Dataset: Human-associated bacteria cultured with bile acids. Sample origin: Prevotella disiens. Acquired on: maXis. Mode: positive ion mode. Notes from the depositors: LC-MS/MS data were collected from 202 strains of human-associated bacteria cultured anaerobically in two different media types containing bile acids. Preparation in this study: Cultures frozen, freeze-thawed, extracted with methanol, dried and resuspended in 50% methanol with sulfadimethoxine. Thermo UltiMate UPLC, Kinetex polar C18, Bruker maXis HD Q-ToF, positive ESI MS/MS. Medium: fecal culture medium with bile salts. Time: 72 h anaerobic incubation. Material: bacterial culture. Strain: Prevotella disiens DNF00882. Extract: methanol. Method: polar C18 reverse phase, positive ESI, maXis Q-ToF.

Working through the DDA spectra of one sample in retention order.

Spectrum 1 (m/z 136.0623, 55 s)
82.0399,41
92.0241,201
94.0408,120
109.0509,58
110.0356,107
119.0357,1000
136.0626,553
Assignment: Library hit: Adenine; C5H5N5; [M+H]+; n1cnc2[nH]cnc2c1N. Stereochemistry is not determined.
Assigned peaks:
  82.0399 = C3H4N3+ loss of C2H2N2
  92.0241 = C4H2N3+ loss of CH4N2
  94.0408 = C4H4N3+ loss of CH2N2
  109.0509 = C4H5N4+ loss of HCN
  119.0357 = C5H3N4+ loss of NH3
  136.0626 = C5H6N5+ (precursor)

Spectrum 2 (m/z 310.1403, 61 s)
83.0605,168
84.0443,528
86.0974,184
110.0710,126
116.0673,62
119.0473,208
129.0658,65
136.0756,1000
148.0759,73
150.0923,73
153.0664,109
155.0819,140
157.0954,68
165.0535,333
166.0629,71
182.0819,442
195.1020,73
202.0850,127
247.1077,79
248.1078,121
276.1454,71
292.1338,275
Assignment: Ion C14H20N3O5+, likely [M+H]+ of C14H19N3O5; structure open. Estimated probability 1.00.
Assigned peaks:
  83.0605 = C4H7N2+
  84.0443 = C4H6NO+
  86.0974 = C5H12N+
  110.0710 = C5H8N3+
  119.0473 = C6H5N3+•
  129.0658 = C5H9N2O2+
  136.0756 = C8H10NO+
  148.0759 = C9H10NO+
  150.0923 = C9H12NO+
  153.0664 = C7H9N2O2+
  155.0819 = C7H11N2O2+
  165.0535 = C7H7N3O2+•
  182.0819 = C9H12NO3+
  195.1020 = C11H15O3+
  247.1077 = C13H15N2O3+ loss of CH5NO2
Structure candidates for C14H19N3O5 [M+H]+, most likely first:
  Gln-Tyr, NC(=O)CCC(N)C(=O)NC(Cc1ccc(O)cc1)C(=O)O, p=45%
  none of these, p=55%

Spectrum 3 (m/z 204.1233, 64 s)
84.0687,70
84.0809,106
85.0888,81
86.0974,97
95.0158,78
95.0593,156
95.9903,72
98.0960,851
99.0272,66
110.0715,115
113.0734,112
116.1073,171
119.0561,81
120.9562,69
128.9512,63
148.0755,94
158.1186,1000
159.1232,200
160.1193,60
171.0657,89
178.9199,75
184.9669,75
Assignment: Composition C9H18NO4+; not identified further. Estimated probability 1.00.
Assigned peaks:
  84.0809 = C5H10N+
  86.0974 = C5H12N+
  98.0960 = C6H12N+
  116.1073 = C6H14NO+ loss of C3H4O3
  158.1186 = C8H16NO2+ loss of CH2O2

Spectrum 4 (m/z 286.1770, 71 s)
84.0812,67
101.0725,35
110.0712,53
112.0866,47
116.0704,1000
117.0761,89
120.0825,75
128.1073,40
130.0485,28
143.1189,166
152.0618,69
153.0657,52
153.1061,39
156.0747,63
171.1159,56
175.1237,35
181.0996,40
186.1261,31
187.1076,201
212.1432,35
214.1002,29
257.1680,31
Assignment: Ion C13H24N3O4+, likely [M+H]+ of C13H23N3O4; structure open. Estimated probability 0.96.
Assigned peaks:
  84.0812 = C5H10N+
  110.0712 = C5H8N3+
  112.0866 = C5H10N3+
  116.0704 = C5H10NO2+
  143.1189 = C7H15N2O+
  153.0657 = C7H9N2O2+
  187.1076 = C8H15N2O3+ loss of C5H9NO

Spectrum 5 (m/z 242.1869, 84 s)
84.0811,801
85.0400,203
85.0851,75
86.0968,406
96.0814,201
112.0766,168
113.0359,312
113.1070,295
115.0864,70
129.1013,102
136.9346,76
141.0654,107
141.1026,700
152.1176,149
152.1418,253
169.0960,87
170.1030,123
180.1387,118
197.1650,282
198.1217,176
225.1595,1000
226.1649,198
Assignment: Ion C12H24N3O2+, likely [M+H]+ of C12H23N3O2; structure open. Estimated probability 0.71.
Assigned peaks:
  84.0811 = C5H10N+
  85.0400 = C3H5N2O+
  86.0968 = C5H12N+
  96.0814 = C6H10N+
  112.0766 = C6H10NO+
  113.1070 = C6H13N2+
  115.0864 = C5H11N2O+
  141.0654 = C6H9N2O2+
  141.1026 = C7H13N2O+
  152.1176 = C8H14N3+ loss of C4H10O2
  180.1387 = C11H18NO+ loss of CH6N2O
  197.1650 = C11H21N2O+ loss of CH3NO
  225.1595 = C12H21N2O2+ loss of NH3
Structure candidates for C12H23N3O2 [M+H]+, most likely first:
  3-(4-aminobutyl)-6-(2-methylpropyl)piperazine-2,5-dione, CC(C)CC1NC(=O)C(CCCCN)NC1=O, p=40%
  3-(4-aminobutyl)-6-[(2S)-butan-2-yl]piperazine-2,5-dione, CCC(C)C1NC(=O)C(CCCCN)NC1=O (in silico), p=10%
  none of these, p=50%

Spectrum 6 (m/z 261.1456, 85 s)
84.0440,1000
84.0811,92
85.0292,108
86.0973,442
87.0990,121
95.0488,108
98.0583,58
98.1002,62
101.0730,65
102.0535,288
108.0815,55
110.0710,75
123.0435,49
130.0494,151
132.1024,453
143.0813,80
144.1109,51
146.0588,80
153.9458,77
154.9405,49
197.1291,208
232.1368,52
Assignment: Ion C11H21N2O5+, likely [M+H]+ of C11H20N2O5; structure open. Class: Carboxylic acids and derivatives. Estimated probability 0.93.
Assigned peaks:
  84.0440 = C4H6NO+
  84.0811 = C5H10N+
  85.0292 = C4H5O2+
  86.0973 = C5H12N+
  95.0488 = C6H7O+
  108.0815 = C7H10N+
  123.0435 = C7H7O2+
  130.0494 = C5H8NO3+
  132.1024 = C6H14NO2+
  143.0813 = C6H11N2O2+
  197.1291 = C10H17N2O2+ loss of CH2O2 + H2O
Structure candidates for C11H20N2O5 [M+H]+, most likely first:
  Glu-Leu, CC(C)CC(NC(=O)C(N)CCC(=O)O)C(=O)O, p=50%
  glutamylisoleucine, CCC(C)C(NC(=O)C(N)CCC(=O)O)C(=O)O, p=4%
  none of these, p=46%

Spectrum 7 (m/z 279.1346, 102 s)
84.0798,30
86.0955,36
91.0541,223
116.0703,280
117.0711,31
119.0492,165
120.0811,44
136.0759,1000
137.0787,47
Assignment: Level 3: C14H18N2O4 | [M+H]+ | tyrosyl-proline or isomer | NC(Cc1ccc(O)cc1)C(=O)N1CCCC1C(=O)O.
Assigned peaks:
  91.0541 = C7H7+
  116.0703 = C5H10NO2+
  119.0492 = C8H7O+
  120.0811 = C8H10N+
  136.0759 = C8H10NO+

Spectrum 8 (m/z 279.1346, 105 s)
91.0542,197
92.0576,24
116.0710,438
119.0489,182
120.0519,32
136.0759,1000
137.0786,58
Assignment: Neutral formula C14H18N2O4 ([M+H]+); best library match tyrosyl-proline, SMILES NC(Cc1ccc(O)cc1)C(=O)N1CCCC1C(=O)O.
Assigned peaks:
  91.0542 = C7H7+ benzyl/tropylium
  116.0710 = C5H10NO2+ (*N1CCCC1C(=O)O)
  119.0489 = C8H7O+
  136.0759 = C8H10NO+ tyrosine immonium

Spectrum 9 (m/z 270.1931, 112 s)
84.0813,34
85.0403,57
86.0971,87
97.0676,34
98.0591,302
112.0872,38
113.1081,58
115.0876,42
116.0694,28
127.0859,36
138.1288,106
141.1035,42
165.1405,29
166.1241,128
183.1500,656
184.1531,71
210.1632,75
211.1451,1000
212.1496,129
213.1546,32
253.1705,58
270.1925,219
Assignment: Ion C12H24N5O2+, likely [M+H]+ of C12H23N5O2; structure open. Class: Carboxylic acids and derivatives. Estimated probability 0.95.
Assigned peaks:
  85.0403 = C3H5N2O+
  86.0971 = C5H12N+
  113.1081 = C6H13N2+
  115.0876 = C5H11N2O+
  138.1288 = C9H16N+
  141.1035 = C7H13N2O+
  183.1500 = C10H19N2O+ loss of C2H5N3O
  211.1451 = C11H19N2O2+ loss of CH5N3
  270.1925 = C12H24N5O2+ (precursor)
Structure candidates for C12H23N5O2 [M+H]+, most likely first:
  cyclo(L-Leu-Arg), CC(C)CC1NC(=O)C(CCCNC(=N)N)NC1=O, p=44%
  CCC(C)C1NC(=O)C(CCCNC(=N)N)NC1=O (in silico), p=7%
  none of these, p=49%

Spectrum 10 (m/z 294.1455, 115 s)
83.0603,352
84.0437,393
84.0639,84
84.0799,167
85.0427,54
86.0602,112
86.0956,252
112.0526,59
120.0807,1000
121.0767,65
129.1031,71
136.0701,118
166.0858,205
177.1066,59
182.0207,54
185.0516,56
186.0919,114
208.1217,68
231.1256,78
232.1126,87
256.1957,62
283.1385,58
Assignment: Ion C14H20N3O4+, likely [M+H]+ of C14H19N3O4; structure open. Estimated probability 0.90.
Assigned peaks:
  83.0603 = C4H7N2+
  84.0437 = C4H6NO+
  86.0602 = C4H8NO+
  120.0807 = C8H10N+
  121.0767 = C7H9N2+
  129.1031 = C6H13N2O+
  166.0858 = C9H12NO2+
  182.0207 = C6H4N3O4+
  186.0919 = C12H12NO+
Structure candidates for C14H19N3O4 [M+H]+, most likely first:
  NC(=O)C(Cc1ccccc1)NC(=O)CCC(N)C(=O)O, p=15%
  Gln-Phe, NC(=O)CCC(N)C(=O)NC(Cc1ccccc1)C(=O)O, p=8%
  Phenylalanyl-Gamma-glutamate, NC(CCC(=O)NC(=O)C(N)Cc1ccccc1)C(=O)O, p=4%
  none of these, p=73%

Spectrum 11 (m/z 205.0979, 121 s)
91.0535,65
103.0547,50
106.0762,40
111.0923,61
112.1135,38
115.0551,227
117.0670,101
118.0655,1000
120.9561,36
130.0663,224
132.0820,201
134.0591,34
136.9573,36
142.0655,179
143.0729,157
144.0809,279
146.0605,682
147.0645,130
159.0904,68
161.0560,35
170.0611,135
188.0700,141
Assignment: Tryptophan, C11H12N2O2, [M+H]+, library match (level 2). SMILES c1[nH]c2ccccc2c1CC(N)C(=O)O.
Assigned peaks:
  91.0535 = C7H7+
  115.0551 = C9H7+ loss of C2H6N2O2
  117.0670 = C4H9N2O2+ loss of C7H4
  118.0655 = C8H8N+ (*c1c[nH]c2ccccc12)
  130.0663 = C9H8N+ indolylmethyl (quinolinium)
  132.0820 = C9H10N+ (*Cc1c[nH]c2ccccc12)
  142.0655 = C10H8N+ loss of CH5NO2
  143.0729 = C10H9N+•
  144.0809 = C10H10N+ loss of CH3NO2
  146.0605 = C9H8NO+ loss of C2H5NO
  170.0611 = C11H8NO+ loss of H2O + NH3

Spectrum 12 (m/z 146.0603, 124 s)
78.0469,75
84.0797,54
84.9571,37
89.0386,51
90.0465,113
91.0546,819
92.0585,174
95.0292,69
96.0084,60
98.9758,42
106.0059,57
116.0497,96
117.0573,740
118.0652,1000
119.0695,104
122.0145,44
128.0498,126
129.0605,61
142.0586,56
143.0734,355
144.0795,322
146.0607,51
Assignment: Composition C9H8NO+; not identified further. May be an in-source fragment. Estimated probability 1.00.
Assigned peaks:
  89.0386 = C7H5+ loss of C2H3NO
  90.0465 = C7H6+•
  91.0546 = C7H7+ loss of C2HNO
  116.0497 = C8H6N+ loss of CH2O
  117.0573 = C8H7N+•
  118.0652 = C8H8N+ loss of CO
  128.0498 = C9H6N+ loss of H2O
  146.0607 = C9H8NO+ (precursor)

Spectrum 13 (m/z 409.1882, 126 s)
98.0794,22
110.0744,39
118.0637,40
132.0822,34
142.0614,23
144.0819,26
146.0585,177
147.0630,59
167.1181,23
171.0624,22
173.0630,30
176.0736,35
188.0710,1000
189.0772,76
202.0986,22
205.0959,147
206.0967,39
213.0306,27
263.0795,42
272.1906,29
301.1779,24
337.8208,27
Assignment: Composition C22H25N4O4+; not identified further. Estimated probability 0.99.
Assigned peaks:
  188.0710 = C11H10NO2+
Structure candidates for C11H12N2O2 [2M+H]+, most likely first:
  Tryptophan, NC(Cc1c[nH]c2ccccc12)C(=O)O, p=30%
  none of these, p=70%

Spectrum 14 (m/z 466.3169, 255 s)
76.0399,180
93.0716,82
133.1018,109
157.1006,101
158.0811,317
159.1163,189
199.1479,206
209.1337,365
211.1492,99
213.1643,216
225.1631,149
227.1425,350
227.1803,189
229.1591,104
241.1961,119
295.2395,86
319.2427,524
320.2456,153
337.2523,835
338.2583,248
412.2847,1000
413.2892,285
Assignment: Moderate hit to glycocholic acid, CC(CCC(=O)NCC(=O)O)C1CCC2C3C(O)CC4CC(O)CCC4(C)C3CC(O)C12C; C26H43NO6 as [M+H]+. The formula is firmer than the structure.
Assigned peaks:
  133.1018 = C10H13+
  157.1006 = C12H13+
  158.0811 = C7H12NO3+
  159.1163 = C12H15+
  199.1479 = C15H19+
  209.1337 = C16H17+
  211.1492 = C16H19+
  213.1643 = C16H21+
  227.1425 = C16H19O+
  227.1803 = C17H23+
  229.1591 = C16H21O+
  241.1961 = C18H25+
  319.2427 = C24H31+
  337.2523 = C24H33O+
  412.2847 = C26H38NO3+ loss of 3 H2O

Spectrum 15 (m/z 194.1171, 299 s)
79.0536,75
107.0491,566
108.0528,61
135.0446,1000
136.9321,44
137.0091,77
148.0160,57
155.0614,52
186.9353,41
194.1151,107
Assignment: Composition C11H16NO2+; not identified further. Estimated probability 1.00.
Assigned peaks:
  79.0536 = C6H7+
  107.0491 = C7H7O+ loss of C4H9NO
  135.0446 = C8H7O2+ loss of C3H9N
Structure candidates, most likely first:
  (4-carboxyphenyl)methyl-trimethylazanium, C[N+](C)(C)Cc1ccc(C(=O)O)cc1 as [M]+, p=14%
  2-phenyl-2-(trimethylazaniumyl)acetate, C[N+](C)(C)C(C(=O)[O-])c1ccccc1 as [M+H]+, p=3%
  C[N+](C)(C)CC(=O)c1ccc(O)cc1 as [M]+ (in silico), p=3%
  none of these, p=80%

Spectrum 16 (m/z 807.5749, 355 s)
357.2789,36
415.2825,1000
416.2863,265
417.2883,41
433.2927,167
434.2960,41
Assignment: Composition C48H80NaO8+; not identified further. Class: Steroids and steroid derivatives. Estimated probability 1.00.
Assigned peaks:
  415.2825 = C24H40NaO4+
  433.2927 = C24H42NaO5+

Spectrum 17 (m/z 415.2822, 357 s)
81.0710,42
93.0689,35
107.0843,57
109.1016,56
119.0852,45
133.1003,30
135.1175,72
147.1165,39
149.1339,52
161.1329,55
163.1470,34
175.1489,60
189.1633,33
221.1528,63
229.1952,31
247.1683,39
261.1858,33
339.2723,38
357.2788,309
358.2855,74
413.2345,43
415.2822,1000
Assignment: Composition C24H40NaO4+; not identified further. May be an in-source fragment. Estimated probability 1.00.
Assigned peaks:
  81.0710 = C6H9+
  109.1016 = C8H13+
  119.0852 = C9H11+
  135.1175 = C10H15+
  147.1165 = C11H15+
  161.1329 = C12H17+
  175.1489 = C13H19+
  189.1633 = C14H21+
  229.1952 = C17H25+
  247.1683 = C14H24NaO2+
  261.1858 = C17H25O2+
  357.2788 = C24H37O2+ loss of H3NaO2
  415.2822 = C24H40NaO4+ (precursor)

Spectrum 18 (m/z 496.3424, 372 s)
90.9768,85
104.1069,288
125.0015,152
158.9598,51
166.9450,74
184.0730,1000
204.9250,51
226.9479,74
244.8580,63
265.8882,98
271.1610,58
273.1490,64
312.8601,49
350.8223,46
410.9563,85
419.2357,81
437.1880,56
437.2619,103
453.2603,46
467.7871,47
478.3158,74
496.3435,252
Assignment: Fragments are those of a lysophosphatidylcholine. Mass fits LPC 16:0, C24H50NO7P, as [M+H]+. Branching and the place of the chain on the backbone are not determined.
Assigned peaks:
  104.1069 = C5H14NO+
  184.0730 = C5H15NO4P+
  496.3435 = C24H51NO7P+ (precursor)

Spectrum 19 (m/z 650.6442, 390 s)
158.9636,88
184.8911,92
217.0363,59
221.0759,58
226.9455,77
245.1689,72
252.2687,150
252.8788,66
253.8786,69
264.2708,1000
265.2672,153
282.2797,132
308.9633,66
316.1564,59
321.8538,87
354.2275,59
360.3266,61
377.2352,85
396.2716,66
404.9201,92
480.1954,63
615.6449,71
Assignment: Fragments are those of a ceramide. Mass fits Cer 18:1;O2/24:0, C42H83NO3, as [M+H]+.
Assigned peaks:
  252.2687 = C17H34N+
  282.2797 = C18H36NO+

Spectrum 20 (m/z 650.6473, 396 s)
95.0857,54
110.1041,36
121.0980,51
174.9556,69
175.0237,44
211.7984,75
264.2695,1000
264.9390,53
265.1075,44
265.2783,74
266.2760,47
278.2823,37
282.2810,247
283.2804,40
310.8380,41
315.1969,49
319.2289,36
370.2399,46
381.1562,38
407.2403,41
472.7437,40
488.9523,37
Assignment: Level 3: Cer 18:1;O2/24:0 | C42H83NO3 | [M+H]+. Double-bond positions are not determined.
Assigned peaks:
  95.0857 = C7H11+
  264.2695 = C18H34N+
  282.2810 = C18H36NO+
